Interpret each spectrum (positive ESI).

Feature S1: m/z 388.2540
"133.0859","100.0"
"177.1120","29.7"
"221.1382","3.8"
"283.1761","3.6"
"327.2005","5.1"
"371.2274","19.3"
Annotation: [M+NH4]+ of C16H34O9: Octaethylene glycol, OCCOCCOCCOCCOCCOCCOCCOCCO. Class: Organooxygen compounds. (p = 0.92). RT 2.5 min.
Chance of each structure for C16H34O9 [M+NH4]+: Octaethylene glycol, OCCOCCOCCOCCOCCOCCOCCOCCO: 92%; none of these: 8%
Annotated peaks: m/z 371.2274 C16H35O9+ loss of NH3; m/z 327.2005 C14H31O8+ loss of C2H7NO; m/z 177.1120 C8H17O4+; m/z 133.0859 C6H13O3+

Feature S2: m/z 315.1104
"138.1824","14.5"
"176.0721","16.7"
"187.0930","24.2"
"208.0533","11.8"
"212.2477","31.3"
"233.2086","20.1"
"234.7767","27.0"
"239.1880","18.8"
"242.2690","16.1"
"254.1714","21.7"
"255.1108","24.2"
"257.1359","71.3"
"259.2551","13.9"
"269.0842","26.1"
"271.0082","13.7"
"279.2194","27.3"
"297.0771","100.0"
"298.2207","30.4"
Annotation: Not annotated. RT 3.1 min.

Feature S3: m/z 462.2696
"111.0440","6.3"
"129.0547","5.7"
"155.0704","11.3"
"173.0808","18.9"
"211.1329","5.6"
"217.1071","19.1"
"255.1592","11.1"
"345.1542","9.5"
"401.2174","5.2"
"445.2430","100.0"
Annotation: Ion C22H40NO9+, likely [M+NH4]+ of C22H36O9; structure open. (p = 0.82). RT 3.6 min.
Annotated peaks: m/z 445.2430 C22H37O9+ loss of NH3; m/z 401.2174 C20H33O8+ loss of C2H7NO; m/z 345.1542 C16H25O8+ loss of C6H15NO; m/z 255.1592 C14H23O4+; m/z 217.1071 C10H17O5+; m/z 211.1329 C12H19O3+; m/z 173.0808 C8H13O4+; m/z 155.0704 C8H11O3+; m/z 129.0547 C6H9O3+; m/z 111.0440 C6H7O2+

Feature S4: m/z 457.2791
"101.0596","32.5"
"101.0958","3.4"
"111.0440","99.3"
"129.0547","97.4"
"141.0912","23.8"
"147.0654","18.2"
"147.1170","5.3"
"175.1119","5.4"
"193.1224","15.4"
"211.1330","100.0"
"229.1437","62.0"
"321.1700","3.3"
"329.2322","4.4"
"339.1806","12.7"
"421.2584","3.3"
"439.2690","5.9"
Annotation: Best ion formula, uncertain: C24H41O8+. (p = 0.82). RT 4.8 min.
Annotated peaks: m/z 439.2690 C24H39O7+ loss of H2O; m/z 339.1806 C18H27O6+ loss of C6H14O2; m/z 329.2322 C18H33O5+ loss of C6H8O3; m/z 229.1437 C12H21O4+; m/z 211.1330 C12H19O3+; m/z 193.1224 C12H17O2+; m/z 175.1119 C12H15O+; m/z 147.1170 C11H15+; m/z 147.0654 C6H11O4+; m/z 141.0912 C8H13O2+; m/z 129.0547 C6H9O3+; m/z 111.0440 C6H7O2+; m/z 101.0596 C5H9O2+

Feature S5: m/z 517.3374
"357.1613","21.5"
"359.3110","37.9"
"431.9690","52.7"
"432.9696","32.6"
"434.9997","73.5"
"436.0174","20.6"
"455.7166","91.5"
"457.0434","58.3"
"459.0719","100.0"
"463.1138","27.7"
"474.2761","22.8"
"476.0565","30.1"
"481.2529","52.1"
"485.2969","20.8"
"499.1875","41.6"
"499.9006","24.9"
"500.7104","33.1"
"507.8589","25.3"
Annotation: Not annotated. RT 4.8 min.

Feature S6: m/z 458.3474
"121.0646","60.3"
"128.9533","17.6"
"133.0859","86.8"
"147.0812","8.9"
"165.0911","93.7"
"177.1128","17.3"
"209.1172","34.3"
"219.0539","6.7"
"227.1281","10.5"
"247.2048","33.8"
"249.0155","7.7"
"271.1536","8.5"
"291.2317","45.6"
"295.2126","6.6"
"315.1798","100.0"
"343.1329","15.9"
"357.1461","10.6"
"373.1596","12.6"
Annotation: Ion C25H48NO6+, likely [M+NH4]+ of C25H44O6; structure open. Class: Benzene and substituted derivatives. (p = 0.98). RT 7.0 min.
Chance of each structure for C25H44O6 [M+NH4]+: CCCCCCC(C)(C)c1ccc(OCCOCCOCCOCCOCCO)cc1: 43%; CCCCCCCCCc1ccc(OCCOCCOCCOCCOCCO)cc1: 11%; CCCCCC(C)(CC)c1ccc(OCCOCCOCCOCCOCCO)cc1: 4%; CCC(C)CCC(CC)c1ccc(OCCOCCOCCOCCOCCO)cc1: 4%; none of these: 38%
Annotated peaks: m/z 315.1798 C16H27O6+ loss of C9H21N; m/z 295.2126 C14H31O6+ loss of C11H17N; m/z 271.1536 C14H23O5+ loss of C11H25NO; m/z 247.2048 C17H27O+; m/z 227.1281 C12H19O4+; m/z 209.1172 C12H17O3+; m/z 165.0911 C10H13O2+; m/z 147.0812 C10H11O+; m/z 121.0646 C8H9O+

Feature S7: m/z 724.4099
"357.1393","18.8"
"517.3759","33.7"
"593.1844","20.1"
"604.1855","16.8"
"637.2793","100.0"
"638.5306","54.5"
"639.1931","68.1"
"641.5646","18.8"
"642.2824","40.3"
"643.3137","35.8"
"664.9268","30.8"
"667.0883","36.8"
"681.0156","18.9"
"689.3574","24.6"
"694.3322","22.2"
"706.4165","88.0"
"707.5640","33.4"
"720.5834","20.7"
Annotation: No annotation. RT 8.1 min.

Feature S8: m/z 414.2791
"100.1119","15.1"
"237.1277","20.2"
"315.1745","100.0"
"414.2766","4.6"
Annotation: Ion C29H36NO+, likely [M+H]+ of C29H35NO; structure open. Class: Benzene and substituted derivatives. (p = 0.98). RT 9.1 min.
Annotated peaks: m/z 414.2766 C29H36NO+ precursor; m/z 315.1745 C23H23O+ loss of C6H13N; m/z 237.1277 C17H17O+ loss of C12H19N; m/z 100.1119 C6H14N+

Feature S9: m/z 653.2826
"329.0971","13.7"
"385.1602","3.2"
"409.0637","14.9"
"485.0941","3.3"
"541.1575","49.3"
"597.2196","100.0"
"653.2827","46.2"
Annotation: Formula C36H39F3N2O6 ([M+H]+), rings plus double bonds: 17. No structure assigned. RT 9.7 min.
Annotated peaks: m/z 653.2827 C36H40F3N2O6+ precursor; m/z 597.2196 C32H32F3N2O6+ loss of C4H8; m/z 541.1575 C28H24F3N2O6+ loss of C8H16

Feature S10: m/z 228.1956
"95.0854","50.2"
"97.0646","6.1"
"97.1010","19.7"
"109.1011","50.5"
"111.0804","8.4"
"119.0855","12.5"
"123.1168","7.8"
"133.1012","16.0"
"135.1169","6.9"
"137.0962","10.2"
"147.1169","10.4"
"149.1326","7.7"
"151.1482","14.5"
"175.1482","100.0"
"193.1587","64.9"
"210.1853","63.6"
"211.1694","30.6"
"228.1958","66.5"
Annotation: Ion formula C13H26NO2+; adduct and structure open. Class: Fatty Acyls. (p = 1.00). RT 9.8 min.
Annotated peaks: m/z 228.1958 C13H26NO2+ precursor; m/z 211.1694 C13H23O2+ loss of NH3; m/z 210.1853 C13H24NO+ loss of H2O; m/z 193.1587 C13H21O+ loss of H2O + NH3; m/z 175.1482 C13H19+ loss of 2 H2O + NH3; m/z 151.1482 C11H19+ loss of C2H7NO2; m/z 149.1326 C11H17+ loss of C2H9NO2; m/z 147.1169 C11H15+ loss of C2H11NO2; m/z 135.1169 C10H15+ loss of C3H11NO2; m/z 133.1012 C10H13+ loss of C3H13NO2; m/z 123.1168 C9H15+ loss of C4H11NO2; m/z 119.0855 C9H11+ loss of C4H15NO2; m/z 111.0804 C7H11O+ loss of C6H15NO; m/z 109.1011 C8H13+ loss of C5H13NO2; m/z 97.1010 C7H13+ loss of C6H13NO2; m/z 97.0646 C6H9O+ loss of C7H17NO; m/z 95.0854 C7H11+ loss of C6H15NO2

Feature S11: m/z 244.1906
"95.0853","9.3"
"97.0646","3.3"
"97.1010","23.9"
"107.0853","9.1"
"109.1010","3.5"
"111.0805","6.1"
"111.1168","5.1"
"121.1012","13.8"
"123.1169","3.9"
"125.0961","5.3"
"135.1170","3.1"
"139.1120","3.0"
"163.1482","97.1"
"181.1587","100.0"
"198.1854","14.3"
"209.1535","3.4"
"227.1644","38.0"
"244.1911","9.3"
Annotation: Ion formula C13H26NO3+; adduct and structure open. (p = 1.00). RT 10.3 min.
Annotated peaks: m/z 244.1911 C13H26NO3+ precursor; m/z 227.1644 C13H23O3+ loss of NH3; m/z 198.1854 C12H24NO+ loss of CH2O2; m/z 181.1587 C12H21O+ loss of CH5NO2; m/z 163.1482 C12H19+ loss of CH7NO3; m/z 125.0961 C8H13O+ loss of C5H13NO2; m/z 121.1012 C9H13+ loss of C4H13NO3; m/z 111.1168 C8H15+ loss of C5H11NO3; m/z 111.0805 C7H11O+ loss of C6H15NO2; m/z 107.0853 C8H11+ loss of C5H15NO3; m/z 97.1010 C7H13+ loss of C6H13NO3; m/z 95.0853 C7H11+ loss of C6H15NO3

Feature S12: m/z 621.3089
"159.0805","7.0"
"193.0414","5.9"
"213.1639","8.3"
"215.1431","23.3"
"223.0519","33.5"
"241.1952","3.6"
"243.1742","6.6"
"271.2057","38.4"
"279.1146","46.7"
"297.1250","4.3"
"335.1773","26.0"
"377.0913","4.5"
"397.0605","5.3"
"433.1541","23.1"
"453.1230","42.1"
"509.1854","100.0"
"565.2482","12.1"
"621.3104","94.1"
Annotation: Ion C33H51O7P2+, likely [M+H]+ of C33H50O7P2; structure open. Class: Benzene and substituted derivatives. (p = 0.96). RT 12.2 min.
Chance of each structure for C33H50O7P2 [M+H]+: CC(C)(C)c1ccc(OP2OCC3(CO2)COP(=O)(Oc2ccc(C(C)(C)C)cc2C(C)(C)C)OC3)c(C(C)(C)C)c1: 30%; CC(C)(C)c1ccc(OP2(=O)OCC3(CO2)COP(=O)(c2ccc(C(C)(C)C)cc2C(C)(C)C)OC3)c(C(C)(C)C)c1 (in silico): 4%; none of these: 66%
Annotated peaks: m/z 621.3104 C33H51O7P2+ precursor; m/z 565.2482 C29H43O7P2+ loss of C4H8; m/z 509.1854 C25H35O7P2+ loss of C8H16; m/z 453.1230 C21H27O7P2+ loss of C12H24; m/z 433.1541 C19H31O7P2+ loss of C14H20; m/z 397.0605 C17H19O7P2+; m/z 377.0913 C15H23O7P2+; m/z 335.1773 C19H28O3P+; m/z 297.1250 C15H22O4P+; m/z 279.1146 C15H20O3P+; m/z 271.2057 C19H27O+; m/z 243.1742 C17H23O+; m/z 223.0519 C11H12O3P+; m/z 215.1431 C15H19O+; m/z 213.1639 C16H21+; m/z 159.0805 C11H11O+

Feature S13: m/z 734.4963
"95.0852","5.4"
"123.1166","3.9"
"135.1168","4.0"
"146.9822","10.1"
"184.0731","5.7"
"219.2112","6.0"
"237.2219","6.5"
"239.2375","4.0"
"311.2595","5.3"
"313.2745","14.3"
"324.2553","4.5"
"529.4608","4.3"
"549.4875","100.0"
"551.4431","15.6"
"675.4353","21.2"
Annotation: Ion formula C38H73NO10P+; adduct and structure open. Class: Glycerophospholipids. (p = 1.00). RT 15.5 min.
Annotated peaks: m/z 551.4431 C30H64O6P+ loss of C8H9NO4; m/z 549.4875 C35H65O4+ loss of C3H8NO6P; m/z 529.4608 C35H61O3+; m/z 313.2745 C19H37O3+; m/z 239.2375 C16H31O+; m/z 237.2219 C16H29O+; m/z 219.2112 C16H27+; m/z 184.0731 C5H15NO4P+; m/z 95.0852 C7H11+

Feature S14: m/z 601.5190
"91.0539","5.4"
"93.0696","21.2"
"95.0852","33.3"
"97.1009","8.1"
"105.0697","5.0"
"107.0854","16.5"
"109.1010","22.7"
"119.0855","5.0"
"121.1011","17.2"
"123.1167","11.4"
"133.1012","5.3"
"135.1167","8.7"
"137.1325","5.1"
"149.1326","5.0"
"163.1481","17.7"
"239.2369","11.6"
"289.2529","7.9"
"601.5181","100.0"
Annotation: Ion C39H69O4+, likely [M+H-H2O]+ of C39H70O5; structure open. Class: Glycerolipids. (p = 0.96). RT 16.0 min.
Annotated peaks: m/z 601.5181 C39H69O4+ precursor; m/z 289.2529 C20H33O+; m/z 239.2369 C16H31O+; m/z 163.1481 C12H19+; m/z 149.1326 C11H17+; m/z 137.1325 C10H17+; m/z 135.1167 C10H15+; m/z 133.1012 C10H13+; m/z 123.1167 C9H15+; m/z 121.1011 C9H13+; m/z 119.0855 C9H11+; m/z 109.1010 C8H13+; m/z 107.0854 C8H11+; m/z 105.0697 C8H9+; m/z 97.1009 C7H13+; m/z 95.0852 C7H11+; m/z 93.0696 C7H9+; m/z 91.0539 C7H7+

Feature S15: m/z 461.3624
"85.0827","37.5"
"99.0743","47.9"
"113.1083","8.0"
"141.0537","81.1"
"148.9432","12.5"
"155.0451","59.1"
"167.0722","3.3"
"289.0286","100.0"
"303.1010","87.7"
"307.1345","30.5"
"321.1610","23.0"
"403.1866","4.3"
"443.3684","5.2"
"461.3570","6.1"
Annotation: Unknown. RT 16.6 min.

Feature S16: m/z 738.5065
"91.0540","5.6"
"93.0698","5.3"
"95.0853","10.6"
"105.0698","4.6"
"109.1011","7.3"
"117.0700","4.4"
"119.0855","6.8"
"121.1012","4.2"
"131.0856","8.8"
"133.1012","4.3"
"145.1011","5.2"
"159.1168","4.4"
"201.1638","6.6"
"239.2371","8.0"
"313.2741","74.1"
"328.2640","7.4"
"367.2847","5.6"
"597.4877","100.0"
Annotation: Fragments are those of a phosphatidylethanolamine. Mass fits PE 36:5, C41H72NO8P, as [M+H]+. RT 17.8 min.
Annotated peaks: m/z 597.4877 C39H65O4+ loss of C2H8NO4P; m/z 367.2847 C22H39O4+; m/z 328.2640 C22H34NO+; m/z 313.2741 C19H37O3+; m/z 239.2371 C16H31O+; m/z 201.1638 C15H21+; m/z 159.1168 C12H15+; m/z 145.1011 C11H13+; m/z 133.1012 C10H13+; m/z 131.0856 C10H11+; m/z 121.1012 C9H13+; m/z 119.0855 C9H11+; m/z 117.0700 C9H9+; m/z 109.1011 C8H13+; m/z 105.0698 C8H9+; m/z 95.0853 C7H11+; m/z 93.0698 C7H9+; m/z 91.0540 C7H7+

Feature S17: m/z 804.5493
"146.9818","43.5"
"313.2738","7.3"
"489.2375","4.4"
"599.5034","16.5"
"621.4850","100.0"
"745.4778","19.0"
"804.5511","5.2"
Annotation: Ion C44H80NNaO8P+, likely [M+Na]+ of C44H80NO8P; structure open. Class: Glycerophospholipids. (p = 0.95). RT 18.6 min.
Annotated peaks: m/z 804.5511 C44H80NNaO8P+ precursor; m/z 745.4778 C41H71NaO8P+ loss of C3H9N; m/z 489.2375 C25H39NaO6P+; m/z 313.2738 C19H37O3+; m/z 146.9818 C2H5NaO4P+

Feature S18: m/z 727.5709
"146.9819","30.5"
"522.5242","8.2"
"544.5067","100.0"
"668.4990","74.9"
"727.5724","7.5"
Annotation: Ion C39H81N2NaO6P+, likely [M+Na]+ of C39H81N2O6P; structure open. Class: Sphingolipids. (p = 0.94). RT 18.9 min.
Annotated peaks: m/z 727.5724 C39H81N2NaO6P+ precursor; m/z 668.4990 C36H72NNaO6P+ loss of C3H9N; m/z 522.5242 C34H68NO2+; m/z 146.9819 C2H5NaO4P+

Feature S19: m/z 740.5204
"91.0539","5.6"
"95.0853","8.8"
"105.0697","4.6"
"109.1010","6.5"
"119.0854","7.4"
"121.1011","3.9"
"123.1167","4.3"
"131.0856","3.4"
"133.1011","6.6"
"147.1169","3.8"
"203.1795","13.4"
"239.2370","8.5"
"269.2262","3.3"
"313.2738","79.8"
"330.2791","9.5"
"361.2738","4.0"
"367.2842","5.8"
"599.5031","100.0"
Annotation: Fragments are those of a phosphatidylethanolamine. Mass fits PE 36:4, C41H74NO8P, as [M+H]+. RT 19.1 min.
Annotated peaks: m/z 599.5031 C39H67O4+ loss of C2H8NO4P; m/z 367.2842 C22H39O4+; m/z 361.2738 C23H37O3+; m/z 330.2791 C22H36NO+; m/z 313.2738 C19H37O3+; m/z 239.2370 C16H31O+; m/z 203.1795 C15H23+; m/z 133.1011 C10H13+; m/z 123.1167 C9H15+; m/z 119.0854 C9H11+; m/z 109.1010 C8H13+; m/z 105.0697 C8H9+; m/z 95.0853 C7H11+; m/z 91.0539 C7H7+

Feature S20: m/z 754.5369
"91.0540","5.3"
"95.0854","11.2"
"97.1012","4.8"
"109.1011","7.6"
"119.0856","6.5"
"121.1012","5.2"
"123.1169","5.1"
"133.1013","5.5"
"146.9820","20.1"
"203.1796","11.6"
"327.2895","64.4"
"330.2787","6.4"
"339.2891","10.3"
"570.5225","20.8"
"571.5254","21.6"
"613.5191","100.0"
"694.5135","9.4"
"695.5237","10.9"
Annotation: Ion C42H77NO8P+, likely [M+H]+ of C42H76NO8P; structure open. Class: Glycerophospholipids. (p = 0.96). RT 19.7 min.
Annotated peaks: m/z 695.5237 C40H74NO6P+•; m/z 613.5191 C40H69O4+ loss of C2H8NO4P; m/z 570.5225 C38H68NO2+ loss of C4H9O6P; m/z 339.2891 C21H39O3+; m/z 330.2787 C22H36NO+; m/z 327.2895 C20H39O3+; m/z 203.1796 C15H23+; m/z 133.1013 C10H13+; m/z 123.1169 C9H15+; m/z 121.1012 C9H13+; m/z 119.0856 C9H11+; m/z 109.1011 C8H13+; m/z 97.1012 C7H13+; m/z 95.0854 C7H11+; m/z 91.0540 C7H7+

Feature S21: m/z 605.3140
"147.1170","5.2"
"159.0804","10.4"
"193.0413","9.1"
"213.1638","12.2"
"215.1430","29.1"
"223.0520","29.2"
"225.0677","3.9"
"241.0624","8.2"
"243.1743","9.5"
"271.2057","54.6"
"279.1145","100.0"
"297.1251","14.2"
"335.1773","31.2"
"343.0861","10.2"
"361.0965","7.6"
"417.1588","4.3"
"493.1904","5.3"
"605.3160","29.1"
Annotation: C33H50O6P2, seen as [M+H]+. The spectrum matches Bis (2,4-di-tert-butylphenyl) pentaerythritol diphosphite, CC(C)(C)c1ccc(OP2OCC3(CO2)COP(Oc2ccc(C(C)(C)C)cc2C(C)(C)C)OC3)c(C(C)(C)C)c1 (MSI level 2). RT 20.1 min.
Annotated peaks: m/z 605.3160 C33H51O6P2+ precursor; m/z 335.1773 C19H28O3P+; m/z 279.1145 C15H20O3P+; m/z 271.2057 C19H27O+; m/z 243.1743 C17H23O+; m/z 223.0520 C11H12O3P+; m/z 215.1430 C15H19O+; m/z 213.1638 C16H21+; m/z 159.0804 C11H11O+

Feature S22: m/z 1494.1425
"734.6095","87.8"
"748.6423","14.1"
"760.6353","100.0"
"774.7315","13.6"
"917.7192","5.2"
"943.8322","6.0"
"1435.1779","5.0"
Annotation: Unassigned. RT 20.3 min.

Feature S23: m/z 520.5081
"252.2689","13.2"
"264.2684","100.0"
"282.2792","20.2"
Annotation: ceramide; Cer 18:1;O2/16:0; C34H67NO3; [M+H-H2O]+. RT 20.6 min.
Annotated peaks: m/z 282.2792 C18H36NO+; m/z 264.2684 C18H34N+; m/z 252.2689 C17H34N+

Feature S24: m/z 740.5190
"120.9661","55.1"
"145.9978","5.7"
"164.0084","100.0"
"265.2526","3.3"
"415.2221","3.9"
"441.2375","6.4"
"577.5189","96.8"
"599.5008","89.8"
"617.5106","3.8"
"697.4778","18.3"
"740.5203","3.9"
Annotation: Ion C39H76NNaO8P+, likely [M+Na]+ of C39H76NO8P; structure open. Class: Glycerophospholipids. (p = 0.93). RT 20.8 min.
Annotated peaks: m/z 740.5203 C39H76NNaO8P+ precursor; m/z 697.4778 C37H71NaO8P+ loss of C2H5N; m/z 599.5008 C37H68NaO4+ loss of C2H8NO4P; m/z 441.2375 C21H39NaO6P+; m/z 164.0084 C2H8NNaO4P+; m/z 145.9978 C2H6NNaO3P+

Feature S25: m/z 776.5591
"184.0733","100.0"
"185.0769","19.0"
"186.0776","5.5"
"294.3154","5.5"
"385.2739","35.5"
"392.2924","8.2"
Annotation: Ion formula C45H79NO7P+; adduct and structure open. Class: Glycerophospholipids. (p = 0.99). RT 21.4 min.
Annotated peaks: m/z 392.2924 C20H43NO4P+; m/z 385.2739 C25H37O3+; m/z 294.3154 C20H40N+; m/z 184.0733 C5H15NO4P+

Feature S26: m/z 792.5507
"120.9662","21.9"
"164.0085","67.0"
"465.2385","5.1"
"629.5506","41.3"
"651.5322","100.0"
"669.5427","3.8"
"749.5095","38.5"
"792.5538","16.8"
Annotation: Ion C43H80NNaO8P+, likely [M+Na]+ of C43H80NO8P; structure open. Class: Glycerophospholipids. (p = 0.96). RT 21.6 min.
Annotated peaks: m/z 792.5538 C43H80NNaO8P+ precursor; m/z 749.5095 C41H75NaO8P+ loss of C2H5N; m/z 651.5322 C41H72NaO4+ loss of C2H8NO4P; m/z 465.2385 C23H39NaO6P+; m/z 164.0085 C2H8NNaO4P+

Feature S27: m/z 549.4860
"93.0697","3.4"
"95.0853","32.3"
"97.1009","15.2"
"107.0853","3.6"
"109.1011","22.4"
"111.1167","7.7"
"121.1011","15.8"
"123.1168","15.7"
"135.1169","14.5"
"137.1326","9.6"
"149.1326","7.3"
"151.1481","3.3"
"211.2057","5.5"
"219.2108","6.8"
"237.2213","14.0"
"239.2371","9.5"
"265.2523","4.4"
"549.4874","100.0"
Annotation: Ion C35H65O4+, likely [M+H-H2O]+ of C35H66O5; structure open. Class: Glycerolipids. (p = 0.92). RT 22.0 min.
Annotated peaks: m/z 549.4874 C35H65O4+ precursor; m/z 265.2523 C18H33O+; m/z 239.2371 C16H31O+; m/z 237.2213 C16H29O+; m/z 219.2108 C16H27+; m/z 211.2057 C14H27O+; m/z 151.1481 C11H19+; m/z 149.1326 C11H17+; m/z 137.1326 C10H17+; m/z 135.1169 C10H15+; m/z 123.1168 C9H15+; m/z 121.1011 C9H13+; m/z 111.1167 C8H15+; m/z 109.1011 C8H13+; m/z 107.0853 C8H11+; m/z 97.1009 C7H13+; m/z 95.0853 C7H11+; m/z 93.0697 C7H9+

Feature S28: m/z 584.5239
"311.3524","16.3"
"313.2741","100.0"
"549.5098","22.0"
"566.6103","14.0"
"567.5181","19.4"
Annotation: Ion formula C35H70NO5+; adduct and structure open. Class: Glycerolipids. (p = 1.00). RT 22.2 min.
Annotated peaks: m/z 313.2741 C19H37O3+

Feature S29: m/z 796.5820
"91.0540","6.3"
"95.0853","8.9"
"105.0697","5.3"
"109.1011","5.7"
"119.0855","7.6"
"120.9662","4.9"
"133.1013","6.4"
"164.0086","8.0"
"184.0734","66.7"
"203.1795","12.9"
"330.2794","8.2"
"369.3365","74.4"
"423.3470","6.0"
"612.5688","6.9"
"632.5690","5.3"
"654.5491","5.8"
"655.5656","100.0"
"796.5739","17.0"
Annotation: Ion formula C45H83NO8P+; adduct and structure open. Class: Glycerophospholipids. (p = 1.00). RT 22.4 min.
Annotated peaks: m/z 655.5656 C43H75O4+ loss of C2H8NO4P; m/z 423.3470 C26H47O4+; m/z 369.3365 C23H45O3+; m/z 330.2794 C22H36NO+; m/z 203.1795 C15H23+; m/z 184.0734 C5H15NO4P+; m/z 133.1013 C10H13+; m/z 119.0855 C9H11+; m/z 109.1011 C8H13+; m/z 105.0697 C8H9+; m/z 95.0853 C7H11+; m/z 91.0540 C7H7+

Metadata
Organism: Homo sapiens
Instrument: LTQ Orbitrap Velos
Study design: Lipidomics of human cell lines to see how Zika virus infection changes host lipids, especially sphingolipids. Huh7 cells were mock or Zika infected for 24 and 48 h, HEK293T cells expressed ZIKV NS4B versus empty vector, and Huh7 cells were treated with sphingolipid synthesis inhibitors versus vehicle.
Sample: treatment: Zika virus infection; time: 24 h post infection; method: positive ion mode lipidomics, LC-MS/MS; material: cultured cells (lipid extract); strain: Huh7 cell line
Title: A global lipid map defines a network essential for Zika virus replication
